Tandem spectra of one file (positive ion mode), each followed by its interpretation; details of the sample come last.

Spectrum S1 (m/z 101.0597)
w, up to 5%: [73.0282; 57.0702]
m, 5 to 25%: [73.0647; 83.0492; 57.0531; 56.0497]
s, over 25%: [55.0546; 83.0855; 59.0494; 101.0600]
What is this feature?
Likely formula C5H8O2 ([M+H]+, ion C5H9O2+). Confidence 0.97. Elutes at 7.4 min.
Annotated peaks: 101.0600 = C5H9O2+ precursor; 83.0492 = C5H7O+ (loss of H2O); 73.0647 = C4H9O+ (loss of CO); 59.0494 = C3H7O+ (loss of C2H2O); 55.0546 = C4H7+ (loss of CH2O2)
Ranked candidates for C5H8O2 [M+H]+: Methyl methacrylate, C=C(C)C(=O)OC, p=0.13; Tiglic acid, CC=C(C)C(=O)O, p=0.05; not listed, p=0.82

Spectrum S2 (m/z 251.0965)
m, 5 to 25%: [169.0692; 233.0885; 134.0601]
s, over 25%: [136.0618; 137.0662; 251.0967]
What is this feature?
Unknown. Elutes at 7.2 min.

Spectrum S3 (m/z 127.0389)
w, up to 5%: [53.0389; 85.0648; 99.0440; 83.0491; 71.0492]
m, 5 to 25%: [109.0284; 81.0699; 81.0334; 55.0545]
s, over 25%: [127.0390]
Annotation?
The ion is C6H7O3+. Confidence 1.00. Elutes at 7.4 min.
Annotated peaks: 127.0390 = C6H7O3+ precursor; 109.0284 = C6H5O2+ (loss of H2O); 99.0440 = C5H7O2+ (loss of CO); 83.0491 = C5H7O+ (loss of CO2); 81.0334 = C5H5O+ (loss of CH2O2); 71.0492 = C4H7O+ (loss of C2O2); 55.0545 = C4H7+ (loss of C2O3); 53.0389 = C4H5+ (loss of C2H2O3)

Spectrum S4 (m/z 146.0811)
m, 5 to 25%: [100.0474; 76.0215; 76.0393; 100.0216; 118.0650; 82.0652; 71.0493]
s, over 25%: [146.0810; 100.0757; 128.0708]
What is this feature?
Likely formula C6H11NO3 ([M+H]+, ion C6H12NO3+). Class: Carboxylic acids and derivatives. Confidence 0.92. Elutes at 7.3 min.
Annotated peaks: 146.0810 = C6H12NO3+ precursor; 128.0708 = C6H10NO2+ (loss of H2O); 100.0757 = C5H10NO+ (loss of CH2O2); 82.0652 = C5H8N+ (loss of CH2O2 + H2O); 76.0393 = C2H6NO2+ (loss of C4H6O); 71.0493 = C4H7O+ (loss of C2H5NO2)
Ranked candidates for C6H11NO3 [M+H]+: O=C(O)C1CCC(O)CN1, p=0.06; O=C(O)C1CC(O)CCN1, p=0.05; not listed, p=0.89

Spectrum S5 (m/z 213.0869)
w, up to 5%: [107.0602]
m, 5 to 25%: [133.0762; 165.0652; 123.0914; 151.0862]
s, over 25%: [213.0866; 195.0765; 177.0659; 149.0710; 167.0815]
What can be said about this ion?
Likely formula C9H12N2O4 ([M+H]+, ion C9H13N2O4+). Confidence 0.85. Elutes at 7.0 min.
Annotated peaks: 213.0866 = C9H13N2O4+ precursor; 195.0765 = C9H11N2O3+ (loss of H2O); 177.0659 = C9H9N2O2+ (loss of 2 H2O); 167.0815 = C8H11N2O2+ (loss of CH2O2); 165.0652 = C8H9N2O2+ (loss of CH4O2); 151.0862 = C8H11N2O+ (loss of CH2O3); 149.0710 = C8H9N2O+ (loss of CH2O2 + H2O); 133.0762 = C8H9N2+ (loss of CH4O4); 123.0914 = C7H11N2+ (loss of C2H2O4); 107.0602 = C6H7N2+

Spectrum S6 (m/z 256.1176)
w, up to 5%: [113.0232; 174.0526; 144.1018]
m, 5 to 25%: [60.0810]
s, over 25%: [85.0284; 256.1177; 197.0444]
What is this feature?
The ion is C12H18NO5+. Confidence 0.99. Elutes at 7.4 min.
Annotated peaks: 256.1177 = C12H18NO5+ precursor; 197.0444 = C9H9O5+ (loss of C3H9N); 113.0232 = C5H5O3+; 85.0284 = C4H5O2+; 60.0810 = C3H10N+

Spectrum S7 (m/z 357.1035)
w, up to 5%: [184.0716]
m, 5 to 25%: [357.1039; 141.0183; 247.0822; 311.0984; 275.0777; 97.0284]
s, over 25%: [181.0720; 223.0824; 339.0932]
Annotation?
Ion formula probably C13H17N4O8+. Another ion of the same compound would help confirm this. Confidence 0.77. Elutes at 7.3 min.
Annotated peaks: 357.1039 = C13H17N4O8+ precursor; 339.0932 = C13H15N4O7+ (loss of H2O); 311.0984 = C12H15N4O6+ (loss of CH2O2); 275.0777 = C12H11N4O4+ (loss of CH6O4); 247.0822 = C11H11N4O3+; 223.0824 = C9H11N4O3+; 184.0716 = C7H10N3O3+; 181.0720 = C7H9N4O2+; 141.0183 = C6H5O4+; 97.0284 = C5H5O2+

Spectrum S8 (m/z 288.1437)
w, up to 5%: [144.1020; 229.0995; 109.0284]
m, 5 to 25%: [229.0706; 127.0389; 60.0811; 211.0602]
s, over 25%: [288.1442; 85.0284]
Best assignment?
Level 3: related to CAR 4:1;O2, with +C2H2 (+26.0157 Da). Formula C13H21NO6, [M+H]+. Reads as C2H2 more (two carbons and a double bond). Treat the relationship as a lead only. Elutes at 7.1 min.
Annotated peaks: 288.1442 = C13H22NO6+ precursor; 229.0706 = C10H13O6+ (loss of C3H9N); 211.0602 = C10H11O5+ (loss of C3H11NO); 144.1020 = C7H14NO2+; 127.0389 = C6H7O3+; 85.0284 = C4H5O2+; 60.0811 = C3H10N+

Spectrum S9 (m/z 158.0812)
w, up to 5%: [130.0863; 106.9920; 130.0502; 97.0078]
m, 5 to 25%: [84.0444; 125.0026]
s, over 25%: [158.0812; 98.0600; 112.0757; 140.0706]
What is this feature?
Likely formula C7H11NO3 ([M+H]+, ion C7H12NO3+). Confidence 0.94. Elutes at 7.5 min.
Annotated peaks: 158.0812 = C7H12NO3+ precursor; 140.0706 = C7H10NO2+ (loss of H2O); 130.0863 = C6H12NO2+ (loss of CO); 130.0502 = C5H8NO3+ (loss of C2H4); 112.0757 = C6H10NO+ (loss of CH2O2); 98.0600 = C5H8NO+ (loss of C2H4O2); 84.0444 = C4H6NO+ (loss of C3H6O2)

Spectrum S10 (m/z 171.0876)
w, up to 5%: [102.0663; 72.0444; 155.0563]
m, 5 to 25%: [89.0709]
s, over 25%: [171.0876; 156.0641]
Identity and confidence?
The ion is C6H11N4O2+. Confidence 1.00. Elutes at 6.9 min.
Annotated peaks: 171.0876 = C6H11N4O2+ precursor; 156.0641 = C5H8N4O2+•; 155.0563 = C5H7N4O2+ (loss of CH4); 102.0663 = C3H8N3O+ (loss of C3H3NO); 89.0709 = C3H9N2O+ (loss of C3H2N2O); 72.0444 = C3H6NO+ (loss of C3H5N3O)

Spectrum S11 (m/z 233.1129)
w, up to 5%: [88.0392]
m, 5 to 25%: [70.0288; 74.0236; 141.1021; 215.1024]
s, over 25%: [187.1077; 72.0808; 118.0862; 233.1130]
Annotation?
Likely formula C9H16N2O5 ([M+H]+, ion C9H17N2O5+). Confidence 0.99. Elutes at 6.8 min.
Annotated peaks: 233.1130 = C9H17N2O5+ precursor; 215.1024 = C9H15N2O4+ (loss of H2O); 187.1077 = C8H15N2O3+ (loss of CH2O2); 141.1021 = C7H13N2O+ (loss of C2H4O4); 118.0862 = C5H12NO2+; 88.0392 = C3H6NO2+; 74.0236 = C2H4NO2+; 72.0808 = C4H10N+; 70.0288 = C3H4NO+
Ranked candidates for C9H16N2O5 [M+H]+: CC(C)C(NC(=O)CC(N)C(=O)O)C(=O)O, p=0.46; Aspartyl-Valine, CC(C)C(NC(=O)C(N)CC(=O)O)C(=O)O, p=0.17; not listed, p=0.37

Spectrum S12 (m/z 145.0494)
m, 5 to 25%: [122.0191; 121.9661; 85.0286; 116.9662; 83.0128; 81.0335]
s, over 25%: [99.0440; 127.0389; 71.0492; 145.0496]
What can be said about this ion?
The ion is C6H9O4+. Confidence 1.00. Elutes at 6.8 min.
Annotated peaks: 145.0496 = C6H9O4+ precursor; 127.0389 = C6H7O3+ (loss of H2O); 99.0440 = C5H7O2+ (loss of CH2O2); 85.0286 = C4H5O2+ (loss of C2H4O2); 83.0128 = C4H3O2+ (loss of C2H6O2); 81.0335 = C5H5O+ (loss of CH2O2 + H2O); 71.0492 = C4H7O+ (loss of C2H2O3)

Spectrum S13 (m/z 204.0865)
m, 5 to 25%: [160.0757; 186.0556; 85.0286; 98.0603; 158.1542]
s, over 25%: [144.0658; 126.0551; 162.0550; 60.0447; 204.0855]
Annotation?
The ion is C8H14NO5+. Confidence 1.00. Elutes at 7.5 min.
Annotated peaks: 204.0855 = C8H14NO5+ precursor; 144.0658 = C6H10NO3+ (loss of C2H4O2); 126.0551 = C6H8NO2+ (loss of C2H6O3); 98.0603 = C5H8NO+; 85.0286 = C4H5O2+; 60.0447 = C2H6NO+
Ranked candidates for C8H15NO6 [M+H-H2O]+: N-acetylglucosamine, CC(=O)NC1C(O)OC(CO)C(O)C1O, p=0.09; N-Acetyl-glucopyranosylamine, CC(=O)NC1OC(CO)C(O)C(O)C1O, p=0.05; not listed, p=0.86

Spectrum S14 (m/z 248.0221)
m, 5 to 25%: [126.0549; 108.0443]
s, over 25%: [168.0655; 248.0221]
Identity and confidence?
Likely formula C8H9NO6S ([M+H]+, ion C8H10NO6S+). Class: Organic sulfuric acids and derivatives. Confidence 1.00. Elutes at 7.2 min.
Annotated peaks: 248.0221 = C8H10NO6S+ precursor; 168.0655 = C8H10NO3+ (loss of SO3); 126.0549 = C6H8NO2+; 108.0443 = C6H6NO+
Ranked candidates for C8H9NO6S [M+H]+: (5-acetamido-2-hydroxyphenyl) hydrogen sulfate, CC(=O)Nc1ccc(O)c(OS(=O)(=O)O)c1, p=0.30; CC(=O)Nc1ccc(OS(=O)(=O)O)c(O)c1 (in silico), p=0.08; 4-(acetylamino)-3-hydroxyphenyl hydrogen sulfate, CC(=O)Nc1ccc(OS(=O)(=O)O)cc1O, p=0.05; not listed, p=0.57

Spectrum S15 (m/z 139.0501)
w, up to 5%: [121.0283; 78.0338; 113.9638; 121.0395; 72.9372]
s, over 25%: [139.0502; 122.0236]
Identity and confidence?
The ion is C6H7N2O2+. Confidence 1.00. Elutes at 6.8 min.
Annotated peaks: 139.0502 = C6H7N2O2+ precursor; 122.0236 = C6H4NO2+ (loss of NH3); 78.0338 = C5H4N+ (loss of CH3NO2)

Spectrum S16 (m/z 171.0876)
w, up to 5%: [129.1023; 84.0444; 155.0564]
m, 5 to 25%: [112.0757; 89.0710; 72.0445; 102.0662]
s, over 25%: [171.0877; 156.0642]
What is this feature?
The ion is C6H11N4O2+. Confidence 1.00. Elutes at 7.0 min.
Annotated peaks: 171.0877 = C6H11N4O2+ precursor; 156.0642 = C5H8N4O2+•; 155.0564 = C5H7N4O2+ (loss of CH4); 102.0662 = C3H8N3O+ (loss of C3H3NO); 89.0710 = C3H9N2O+ (loss of C3H2N2O); 84.0444 = C4H6NO+ (loss of C2H5N3O); 72.0445 = C3H6NO+ (loss of C3H5N3O)

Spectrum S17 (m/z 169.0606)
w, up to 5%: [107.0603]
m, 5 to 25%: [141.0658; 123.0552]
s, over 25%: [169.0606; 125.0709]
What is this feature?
Likely formula C7H8N2O3 ([M+H]+, ion C7H9N2O3+). Class: Diazines. Confidence 0.99. Elutes at 6.7 min.
Annotated peaks: 169.0606 = C7H9N2O3+ precursor; 141.0658 = C6H9N2O2+ (loss of CO); 125.0709 = C6H9N2O+ (loss of CO2); 123.0552 = C6H7N2O+ (loss of CH2O2)

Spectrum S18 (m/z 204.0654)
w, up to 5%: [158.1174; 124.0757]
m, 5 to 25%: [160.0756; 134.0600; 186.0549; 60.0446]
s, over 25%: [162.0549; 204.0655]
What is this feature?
The ion is C11H10NO3+. Confidence 1.00. Elutes at 6.8 min.
Annotated peaks: 204.0655 = C11H10NO3+ precursor; 186.0549 = C11H8NO2+ (loss of H2O); 162.0549 = C9H8NO2+ (loss of C2H2O); 160.0756 = C10H10NO+ (loss of CO2); 134.0600 = C8H8NO+ (loss of C3H2O2)

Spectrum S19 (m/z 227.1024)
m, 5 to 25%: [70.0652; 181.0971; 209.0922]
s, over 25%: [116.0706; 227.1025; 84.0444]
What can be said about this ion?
Level 2: PyroGlu-Pro | C10H14N2O4 | [M+H]+ | O=C1CCC(C(=O)N2CCCC2C(=O)O)N1 No standard was run, so an isomer is possible. Class: Organic acids and derivatives > Carboxylic acids and derivatives. Elutes at 7.5 min.
Annotated peaks: 227.1025 = C10H15N2O4+ precursor; 209.0922 = C10H13N2O3+ (loss of H2O); 181.0971 = C9H13N2O2+ (loss of CH2O2); 116.0706 = C5H10NO2+; 84.0444 = C4H6NO+; 70.0652 = C4H8N+ pyrrolinium (proline/pyrrolidine immonium)

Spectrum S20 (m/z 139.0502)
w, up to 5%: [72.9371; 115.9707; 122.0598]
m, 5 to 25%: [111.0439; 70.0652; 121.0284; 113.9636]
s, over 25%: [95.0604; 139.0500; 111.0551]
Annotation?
Likely formula C6H6N2O2 ([M+H]+, ion C6H7N2O2+). Confidence 0.98. Elutes at 6.9 min.
Annotated peaks: 139.0500 = C6H7N2O2+ precursor; 111.0551 = C5H7N2O+ (loss of CO); 95.0604 = C5H7N2+ (loss of CO2)

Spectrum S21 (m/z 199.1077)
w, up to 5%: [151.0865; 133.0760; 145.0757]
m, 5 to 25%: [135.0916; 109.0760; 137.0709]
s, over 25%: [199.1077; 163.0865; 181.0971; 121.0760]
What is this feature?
Likely formula C9H14N2O3 ([M+H]+, ion C9H15N2O3+). Class: Diazines. Confidence 0.99. Elutes at 7.2 min.
Annotated peaks: 199.1077 = C9H15N2O3+ precursor; 181.0971 = C9H13N2O2+ (loss of H2O); 163.0865 = C9H11N2O+ (loss of 2 H2O); 151.0865 = C8H11N2O+ (loss of CH4O2); 145.0757 = C9H9N2+ (loss of 3 H2O); 137.0709 = C7H9N2O+ (loss of C2H6O2); 135.0916 = C8H11N2+ (loss of CH2O2 + H2O); 133.0760 = C8H9N2+ (loss of CH6O3); 121.0760 = C7H9N2+ (loss of C2H6O3); 109.0760 = C6H9N2+ (loss of C3H6O3)
Ranked candidates for C9H14N2O3 [M+H]+: 2-Methyl-3-(2',3',4'-trihydroxybutyl)pyrazine, Cc1nccnc1CC(O)C(O)CO, p=0.26; 4-(6-methylpyrazin-2-yl)butane-1,2,3-triol, Cc1cncc(CC(O)C(O)CO)n1, p=0.22; not listed, p=0.52

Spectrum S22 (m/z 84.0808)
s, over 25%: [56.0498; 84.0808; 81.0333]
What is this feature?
The ion is C5H10N+. Possibly formed in the source. Confidence 1.00. Elutes at 7.5 min.
Annotated peaks: 84.0808 = C5H10N+ precursor; 56.0498 = C3H6N+ (loss of C2H4)

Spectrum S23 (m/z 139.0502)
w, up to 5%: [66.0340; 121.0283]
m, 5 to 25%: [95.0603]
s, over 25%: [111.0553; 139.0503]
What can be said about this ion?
Likely formula C6H6N2O2 ([M+H]+, ion C6H7N2O2+). Class: Diazines. Confidence 0.99. Elutes at 7.5 min.
Annotated peaks: 139.0503 = C6H7N2O2+ precursor; 111.0553 = C5H7N2O+ (loss of CO); 95.0603 = C5H7N2+ (loss of CO2)
Ranked candidates for C6H6N2O2 [M+H]+: 5-methylpyrazine-2-carboxylic acid, Cc1cnc(C(=O)O)cn1, p=0.13; not listed, p=0.87

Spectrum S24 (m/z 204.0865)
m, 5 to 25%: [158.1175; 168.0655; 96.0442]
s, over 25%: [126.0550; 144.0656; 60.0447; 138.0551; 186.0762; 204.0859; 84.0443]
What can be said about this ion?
The ion is C8H14NO5+. Class: Organooxygen compounds. Confidence 1.00. Elutes at 7.3 min.
Annotated peaks: 204.0859 = C8H14NO5+ precursor; 186.0762 = C8H12NO4+ (loss of H2O); 168.0655 = C8H10NO3+ (loss of 2 H2O); 144.0656 = C6H10NO3+ (loss of C2H4O2); 138.0551 = C7H8NO2+ (loss of CH6O3); 126.0550 = C6H8NO2+ (loss of C2H6O3); 96.0442 = C5H6NO+; 84.0443 = C4H6NO+; 60.0447 = C2H6NO+

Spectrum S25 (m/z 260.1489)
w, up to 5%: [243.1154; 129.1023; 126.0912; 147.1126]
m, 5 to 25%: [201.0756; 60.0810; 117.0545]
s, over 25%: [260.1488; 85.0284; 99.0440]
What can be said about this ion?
Lipid: CAR 5:1;O (C12H21NO5, [M+H]+). Only the carbons, unsaturation and extra oxygens of the chain are known. Elutes at 6.8 min.
Annotated peaks: 260.1488 = C12H22NO5+ precursor; 201.0756 = C9H13O5+ (loss of C3H9N); 126.0912 = C7H12NO+; 117.0545 = C5H9O3+; 99.0440 = C5H7O2+; 85.0284 = C4H5O2+; 60.0810 = C3H10N+

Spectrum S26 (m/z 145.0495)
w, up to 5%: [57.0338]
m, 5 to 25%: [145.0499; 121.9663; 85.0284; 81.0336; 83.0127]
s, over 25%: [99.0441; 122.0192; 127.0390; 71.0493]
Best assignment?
The ion is C6H9O4+. Confidence 1.00. Elutes at 7.3 min.
Annotated peaks: 145.0499 = C6H9O4+ precursor; 127.0390 = C6H7O3+ (loss of H2O); 99.0441 = C5H7O2+ (loss of CH2O2); 85.0284 = C4H5O2+ (loss of C2H4O2); 83.0127 = C4H3O2+ (loss of C2H6O2); 81.0336 = C5H5O+ (loss of CH2O2 + H2O); 71.0493 = C4H7O+ (loss of C2H2O3); 57.0338 = C3H5O+ (loss of C3H4O3)

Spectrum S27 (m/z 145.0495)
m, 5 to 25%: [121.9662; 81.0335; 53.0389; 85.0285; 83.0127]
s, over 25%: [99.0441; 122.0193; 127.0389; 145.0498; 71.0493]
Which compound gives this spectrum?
The ion is C6H9O4+. Confidence 1.00. Elutes at 7.0 min.
Annotated peaks: 145.0498 = C6H9O4+ precursor; 127.0389 = C6H7O3+ (loss of H2O); 99.0441 = C5H7O2+ (loss of CH2O2); 85.0285 = C4H5O2+ (loss of C2H4O2); 83.0127 = C4H3O2+ (loss of C2H6O2); 81.0335 = C5H5O+ (loss of CH2O2 + H2O); 71.0493 = C4H7O+ (loss of C2H2O3); 53.0389 = C4H5+ (loss of C2H4O4)

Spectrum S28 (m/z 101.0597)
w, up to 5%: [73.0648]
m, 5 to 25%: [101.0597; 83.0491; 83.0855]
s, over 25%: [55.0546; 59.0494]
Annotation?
Likely formula C5H8O2 ([M+H]+, ion C5H9O2+). Class: Lactones. Confidence 0.96. Elutes at 6.9 min.
Annotated peaks: 101.0597 = C5H9O2+ precursor; 83.0491 = C5H7O+ (loss of H2O); 73.0648 = C4H9O+ (loss of CO); 59.0494 = C3H7O+ (loss of C2H2O); 55.0546 = C4H7+ (loss of CH2O2)
Ranked candidates for C5H8O2 [M+H]+: 5-valerolactone, O=C1CCCCO1, p=0.24; pent-2-enoic acid, CCC=CC(=O)O, p=0.09; 4-ethyloxetan-2-one, CCC1CC(=O)O1, p=0.05; not listed, p=0.62

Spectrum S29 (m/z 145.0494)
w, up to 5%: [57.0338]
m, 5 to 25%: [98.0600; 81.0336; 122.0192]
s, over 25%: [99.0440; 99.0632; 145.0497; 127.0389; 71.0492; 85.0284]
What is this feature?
The ion is C6H9O4+. Confidence 1.00. Elutes at 6.7 min.
Annotated peaks: 145.0497 = C6H9O4+ precursor; 127.0389 = C6H7O3+ (loss of H2O); 99.0440 = C5H7O2+ (loss of CH2O2); 85.0284 = C4H5O2+ (loss of C2H4O2); 81.0336 = C5H5O+ (loss of CH2O2 + H2O); 71.0492 = C4H7O+ (loss of C2H2O3); 57.0338 = C3H5O+ (loss of C3H4O3)

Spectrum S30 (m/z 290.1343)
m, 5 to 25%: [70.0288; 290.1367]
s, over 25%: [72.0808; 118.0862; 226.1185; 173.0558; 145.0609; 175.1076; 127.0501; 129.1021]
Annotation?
Likely formula C11H19N3O6 ([M+H]+, ion C11H20N3O6+). Class: Polypeptides. Confidence 0.98. Elutes at 6.9 min.
Annotated peaks: 290.1367 = C11H20N3O6+ precursor; 226.1185 = C10H16N3O3+ (loss of CH2O2 + H2O); 175.1076 = C7H15N2O3+; 173.0558 = C6H9N2O4+; 145.0609 = C5H9N2O3+; 129.1021 = C6H13N2O+; 127.0501 = C5H7N2O2+; 118.0862 = C5H12NO2+; 72.0808 = C4H10N+; 70.0288 = C3H4NO+
Ranked candidates for C11H19N3O6 [M+H]+: Asp-Gly-Val, CC(C)C(NC(=O)CNC(=O)C(N)CC(=O)O)C(=O)O, p=0.43; not listed, p=0.57

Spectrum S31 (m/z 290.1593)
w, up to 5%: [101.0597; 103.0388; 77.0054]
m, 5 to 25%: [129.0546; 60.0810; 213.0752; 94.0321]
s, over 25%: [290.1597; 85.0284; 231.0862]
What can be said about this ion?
CAR 6:1;O2, C13H23NO6, [M+H]+; acylcarnitine by its class-specific fragments. Elutes at 7.4 min.
Annotated peaks: 290.1597 = C13H24NO6+ precursor; 231.0862 = C10H15O6+ (loss of C3H9N); 213.0752 = C10H13O5+ (loss of C3H11NO); 129.0546 = C6H9O3+; 103.0388 = C4H7O3+; 101.0597 = C5H9O2+; 85.0284 = C4H5O2+; 60.0810 = C3H10N+

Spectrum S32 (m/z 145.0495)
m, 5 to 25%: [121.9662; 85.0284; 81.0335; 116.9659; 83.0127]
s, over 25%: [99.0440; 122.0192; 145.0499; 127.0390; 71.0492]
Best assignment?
The ion is C6H9O4+. Confidence 1.00. Elutes at 7.5 min.
Annotated peaks: 145.0499 = C6H9O4+ precursor; 127.0390 = C6H7O3+ (loss of H2O); 99.0440 = C5H7O2+ (loss of CH2O2); 85.0284 = C4H5O2+ (loss of C2H4O2); 83.0127 = C4H3O2+ (loss of C2H6O2); 81.0335 = C5H5O+ (loss of CH2O2 + H2O); 71.0492 = C4H7O+ (loss of C2H2O3)

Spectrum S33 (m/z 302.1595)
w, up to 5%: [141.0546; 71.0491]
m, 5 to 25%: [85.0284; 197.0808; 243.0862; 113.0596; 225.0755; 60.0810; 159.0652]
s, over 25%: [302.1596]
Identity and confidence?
acylcarnitine; CAR 7:2;O2; C14H23NO6; [M+H]+. The places of the oxygens and of any double bond are not determined. Elutes at 7.5 min.
Annotated peaks: 302.1596 = C14H24NO6+ precursor; 243.0862 = C11H15O6+ (loss of C3H9N); 225.0755 = C11H13O5+ (loss of C3H11NO); 197.0808 = C10H13O4+; 159.0652 = C7H11O4+; 141.0546 = C7H9O3+; 113.0596 = C6H9O2+; 85.0284 = C4H5O2+; 71.0491 = C4H7O+; 60.0810 = C3H10N+

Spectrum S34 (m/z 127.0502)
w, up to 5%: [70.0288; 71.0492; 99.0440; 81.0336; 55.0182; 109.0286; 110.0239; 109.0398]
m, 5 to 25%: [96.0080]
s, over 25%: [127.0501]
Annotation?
The ion is C5H7N2O2+. Class: Diazines. Confidence 1.00. Elutes at 7.2 min.
Annotated peaks: 127.0501 = C5H7N2O2+ precursor; 110.0239 = C5H4NO2+ (loss of NH3); 109.0398 = C5H5N2O+ (loss of H2O); 96.0080 = C4H2NO2+ (loss of CH5N); 71.0492 = C4H7O+ (loss of CN2O); 70.0288 = C3H4NO+ (loss of C2H3NO); 55.0182 = C3H3O+ (loss of C2H4N2O)

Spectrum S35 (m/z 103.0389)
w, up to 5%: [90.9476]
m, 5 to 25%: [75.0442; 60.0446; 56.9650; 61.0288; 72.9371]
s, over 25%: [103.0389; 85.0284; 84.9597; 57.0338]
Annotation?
Likely formula C4H6O3 ([M+H]+, ion C4H7O3+). Confidence 0.98. Elutes at 6.7 min.
Annotated peaks: 103.0389 = C4H7O3+ precursor; 85.0284 = C4H5O2+ (loss of H2O); 75.0442 = C3H7O2+ (loss of CO); 61.0288 = C2H5O2+ (loss of C2H2O); 57.0338 = C3H5O+ (loss of CH2O2)
Ranked candidates for C4H6O3 [M+H]+: Acetoacetic acid, CC(=O)CC(=O)O, p=0.09; O=C1CC(O)CO1, p=0.06; 3,4-dihydroxybut-3-en-2-one, CC(=O)C(O)=CO, p=0.05; not listed, p=0.80

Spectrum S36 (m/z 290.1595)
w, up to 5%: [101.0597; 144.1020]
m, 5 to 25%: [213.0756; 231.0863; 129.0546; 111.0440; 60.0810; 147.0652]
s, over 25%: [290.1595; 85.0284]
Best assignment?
[M+H]+ of CAR 6:1;O2, C13H23NO6; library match, given at the level the spectrum supports. The places of the oxygens and of any double bond are not determined. Belongs to acylcarnitine. Elutes at 7.3 min.
Annotated peaks: 290.1595 = C13H24NO6+ precursor; 231.0863 = C10H15O6+ (loss of C3H9N); 213.0756 = C10H13O5+ (loss of C3H11NO); 144.1020 = C7H14NO2+; 129.0546 = C6H9O3+; 111.0440 = C6H7O2+; 85.0284 = C4H5O2+; 60.0810 = C3H10N+

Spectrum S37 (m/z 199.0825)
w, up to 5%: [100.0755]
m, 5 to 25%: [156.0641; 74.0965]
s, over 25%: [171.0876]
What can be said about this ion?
Likely formula C7H10N4O3 ([M+H]+, ion C7H11N4O3+). Class: Diazines. Confidence 1.00. Elutes at 6.8 min.
Annotated peaks: 171.0876 = C6H11N4O2+ (loss of CO); 156.0641 = C5H8N4O2+•
Ranked candidates for C7H10N4O3 [M+H]+: 6-Amino-5-(N-methylformylamino)-1-methyluracil, CN(C=O)c1c(N)n(C)c(=O)[nH]c1=O, p=0.23; not listed, p=0.77

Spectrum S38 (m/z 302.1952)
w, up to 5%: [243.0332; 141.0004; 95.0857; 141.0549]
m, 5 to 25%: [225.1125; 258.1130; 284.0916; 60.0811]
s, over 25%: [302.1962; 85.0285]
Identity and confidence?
CAR 8:1;O, C15H27NO5, [M+H]+; acylcarnitine by its class-specific fragments. Elutes at 7.5 min.
Annotated peaks: 302.1962 = C15H28NO5+ precursor; 225.1125 = C12H17O4+ (loss of C3H11NO); 141.0549 = C7H9O3+; 95.0857 = C7H11+; 85.0285 = C4H5O2+; 60.0811 = C3H10N+

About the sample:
Source: Homo sapiens
Sample: material: urine; method: LC-MS/MS positive, data-dependent MS2 setting IE0; treatment: nonsmokers
Data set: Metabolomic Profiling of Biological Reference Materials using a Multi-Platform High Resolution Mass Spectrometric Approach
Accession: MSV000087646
